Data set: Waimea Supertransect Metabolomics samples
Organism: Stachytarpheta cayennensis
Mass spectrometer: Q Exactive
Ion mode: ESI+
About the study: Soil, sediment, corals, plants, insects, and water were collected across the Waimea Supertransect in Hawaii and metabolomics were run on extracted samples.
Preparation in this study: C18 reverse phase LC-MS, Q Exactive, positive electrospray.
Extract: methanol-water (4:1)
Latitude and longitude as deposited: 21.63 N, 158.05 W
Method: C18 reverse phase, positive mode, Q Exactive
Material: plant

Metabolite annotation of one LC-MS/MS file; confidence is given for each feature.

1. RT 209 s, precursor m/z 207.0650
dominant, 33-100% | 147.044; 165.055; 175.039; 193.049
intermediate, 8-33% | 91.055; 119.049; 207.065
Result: Ion formula C11H11O4+; adduct and structure open.
Fragment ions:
  91.055 C7H7+
  119.049 C8H7O+ loss of C3H4O3
  147.044 C9H7O2+ loss of C2H4O2
  165.055 C9H9O3+ loss of C2H2O
  175.039 C10H7O3+ loss of CH4O
  193.049 C10H9O4+ loss of CH2
  207.065 precursor

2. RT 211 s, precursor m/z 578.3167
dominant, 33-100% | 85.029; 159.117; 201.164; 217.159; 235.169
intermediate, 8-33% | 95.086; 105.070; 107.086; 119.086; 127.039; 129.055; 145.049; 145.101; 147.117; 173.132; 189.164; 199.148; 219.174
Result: Ion C27H48NO12+, likely [M+NH4]+ of C27H44O12; structure open.
Fragment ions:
  85.029 C4H5O2+
  95.086 C7H11+
  105.070 C8H9+
  107.086 C8H11+
  119.086 C9H11+
  127.039 C6H7O3+
  129.055 C6H9O3+
  145.049 C6H9O4+
  145.101 C11H13+
  147.117 C11H15+
  159.117 C12H15+
  173.132 C13H17+
  189.164 C14H21+
  199.148 C15H19+
  201.164 C15H21+
  217.159 C15H21O+
  219.174 C15H23O+
  235.169 C15H23O2+

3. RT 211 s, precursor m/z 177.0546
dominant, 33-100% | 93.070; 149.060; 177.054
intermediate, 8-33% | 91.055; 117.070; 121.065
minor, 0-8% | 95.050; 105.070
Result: Ion formula C10H9O3+; adduct and structure open. Likely class: Benzofurans.
Fragment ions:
  91.055 C7H7+ loss of C3H2O3
  93.070 C7H9+ loss of C3O3
  95.050 C6H7O+ loss of C4H2O2
  105.070 C8H9+ loss of C2O3
  121.065 C8H9O+ loss of C2O2
  149.060 C9H9O2+ loss of CO
  177.054 precursor

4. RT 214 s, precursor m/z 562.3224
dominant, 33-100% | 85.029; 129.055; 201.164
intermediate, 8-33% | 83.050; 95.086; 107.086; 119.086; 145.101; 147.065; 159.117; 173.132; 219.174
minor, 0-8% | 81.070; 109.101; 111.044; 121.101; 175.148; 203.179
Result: Ion C27H48NO11+, likely [M+NH4]+ of C27H44O11; structure open.
Fragment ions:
  81.070 C6H9+
  83.050 C5H7O+
  85.029 C4H5O2+
  95.086 C7H11+
  107.086 C8H11+
  109.101 C8H13+
  111.044 C6H7O2+
  119.086 C9H11+
  121.101 C9H13+
  129.055 C6H9O3+
  145.101 C11H13+
  147.065 C6H11O4+
  159.117 C12H15+
  173.132 C13H17+
  175.148 C13H19+
  201.164 C15H21+
  203.179 C15H23+
  219.174 C15H23O+

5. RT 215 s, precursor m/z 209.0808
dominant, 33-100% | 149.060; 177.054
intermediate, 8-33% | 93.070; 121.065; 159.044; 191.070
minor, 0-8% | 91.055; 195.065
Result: Ion formula C11H13O4+; adduct and structure open.
Fragment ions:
  91.055 C7H7+
  93.070 C7H9+
  121.065 C8H9O+ loss of C3H4O3
  149.060 C9H9O2+ loss of C2H4O2
  159.044 C10H7O2+ loss of CH6O2
  177.054 C10H9O3+ loss of CH4O
  191.070 C11H11O3+ loss of H2O
  195.065 C10H11O4+ loss of CH2

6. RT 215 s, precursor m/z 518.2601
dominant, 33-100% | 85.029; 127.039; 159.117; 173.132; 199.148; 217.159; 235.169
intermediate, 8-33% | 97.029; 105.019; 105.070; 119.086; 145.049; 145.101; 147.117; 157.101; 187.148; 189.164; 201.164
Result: Ion C24H40NO11+, likely [M+NH4]+ of C24H36O11; structure open.
Fragment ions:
  85.029 C4H5O2+
  97.029 C5H5O2+
  105.019 C3H5O4+
  105.070 C8H9+
  119.086 C9H11+
  127.039 C6H7O3+
  145.049 C6H9O4+
  145.101 C11H13+
  147.117 C11H15+
  157.101 C12H13+
  159.117 C12H15+
  173.132 C13H17+
  187.148 C14H19+
  189.164 C14H21+
  199.148 C15H19+
  201.164 C15H21+
  217.159 C15H21O+
  235.169 C15H23O2+

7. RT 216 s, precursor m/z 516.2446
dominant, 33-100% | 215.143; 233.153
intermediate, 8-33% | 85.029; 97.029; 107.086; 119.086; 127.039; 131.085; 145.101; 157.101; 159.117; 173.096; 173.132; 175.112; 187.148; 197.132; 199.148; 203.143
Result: Ion C24H38NO11+, likely [M+NH4]+ of C24H34O11; structure open.
Fragment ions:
  85.029 C4H5O2+
  97.029 C5H5O2+
  107.086 C8H11+
  119.086 C9H11+
  127.039 C6H7O3+
  131.085 C10H11+
  145.101 C11H13+
  157.101 C12H13+
  159.117 C12H15+
  173.096 C12H13O+
  173.132 C13H17+
  175.112 C12H15O+
  187.148 C14H19+
  197.132 C15H17+
  199.148 C15H19+
  203.143 C14H19O+
  215.143 C15H19O+
  233.153 C15H21O2+

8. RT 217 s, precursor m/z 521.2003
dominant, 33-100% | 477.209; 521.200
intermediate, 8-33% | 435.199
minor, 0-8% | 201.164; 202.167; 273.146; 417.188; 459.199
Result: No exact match. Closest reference: a known compound, C=C1CCC2C(C)(COC3OC(COC(=O)CC(=O)O)C(O)C(O)C3O)CCCC2(C)C1CCC1=CCOC1=O ([M+Na]+ 589.2619), shifted by -68.0626 (-C5H8). That gives C24H34O11 ([M+Na]+). The scaffold is a hypothesis.
Fragment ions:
  273.146 C15H22NaO3+
  417.188 C21H30NaO7+
  435.199 C21H32NaO8+ loss of C3H2O3
  459.199 C23H32NaO8+ loss of CH2O3
  477.209 C23H34NaO9+ loss of CO2
  521.200 precursor

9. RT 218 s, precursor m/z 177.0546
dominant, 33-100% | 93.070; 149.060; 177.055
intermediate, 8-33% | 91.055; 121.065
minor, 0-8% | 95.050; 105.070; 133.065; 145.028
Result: Ion formula C10H9O3+; adduct and structure open.
Fragment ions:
  91.055 C7H7+ loss of C3H2O3
  93.070 C7H9+ loss of C3O3
  95.050 C6H7O+ loss of C4H2O2
  105.070 C8H9+ loss of C2O3
  121.065 C8H9O+ loss of C2O2
  133.065 C9H9O+ loss of CO2
  145.028 C9H5O2+ loss of CH4O
  149.060 C9H9O2+ loss of CO
  177.055 precursor

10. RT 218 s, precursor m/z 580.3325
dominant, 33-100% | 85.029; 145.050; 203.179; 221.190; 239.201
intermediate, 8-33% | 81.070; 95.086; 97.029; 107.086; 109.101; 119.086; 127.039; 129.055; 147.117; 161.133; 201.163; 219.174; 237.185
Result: Ion C27H50NO12+, likely [M+NH4]+ of C27H46O12; structure open.
Fragment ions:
  81.070 C6H9+
  85.029 C4H5O2+
  95.086 C7H11+
  97.029 C5H5O2+
  107.086 C8H11+
  109.101 C8H13+
  119.086 C9H11+
  127.039 C6H7O3+
  129.055 C6H9O3+
  145.050 C6H9O4+
  147.117 C11H15+
  161.133 C12H17+
  201.163 C15H21+
  203.179 C15H23+
  219.174 C15H23O+
  221.190 C15H25O+
  237.185 C15H25O2+
  239.201 C15H27O2+

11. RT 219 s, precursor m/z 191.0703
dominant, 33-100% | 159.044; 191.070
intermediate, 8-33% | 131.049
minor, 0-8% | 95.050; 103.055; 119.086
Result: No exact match. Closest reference: Sinapyl alcohol, COc1cc(C=CCO)cc(OC)c1O ([M+H-H2O]+ 193.0859), shifted by -2.0157 (-H2). Ion formula C11H11O3+. Treat the relationship as a lead only.
Fragment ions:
  95.050 C6H7O+ loss of C5H4O2
  103.055 C8H7+ loss of C3H4O3
  119.086 C9H11+ loss of C2O3
  131.049 C9H7O+ loss of C2H4O2
  159.044 C10H7O2+ loss of CH4O
  191.070 precursor

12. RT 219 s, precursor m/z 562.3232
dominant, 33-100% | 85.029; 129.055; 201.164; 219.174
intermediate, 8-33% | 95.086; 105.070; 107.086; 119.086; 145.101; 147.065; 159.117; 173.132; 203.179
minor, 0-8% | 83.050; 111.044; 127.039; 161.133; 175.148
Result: Ion C27H48NO11+, likely [M+NH4]+ of C27H44O11; structure open.
Fragment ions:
  83.050 C5H7O+
  85.029 C4H5O2+
  95.086 C7H11+
  105.070 C8H9+
  107.086 C8H11+
  111.044 C6H7O2+
  119.086 C9H11+
  127.039 C6H7O3+
  129.055 C6H9O3+
  145.101 C11H13+
  147.065 C6H11O4+
  159.117 C12H15+
  161.133 C12H17+
  173.132 C13H17+
  175.148 C13H19+
  201.164 C15H21+
  203.179 C15H23+
  219.174 C15H23O+
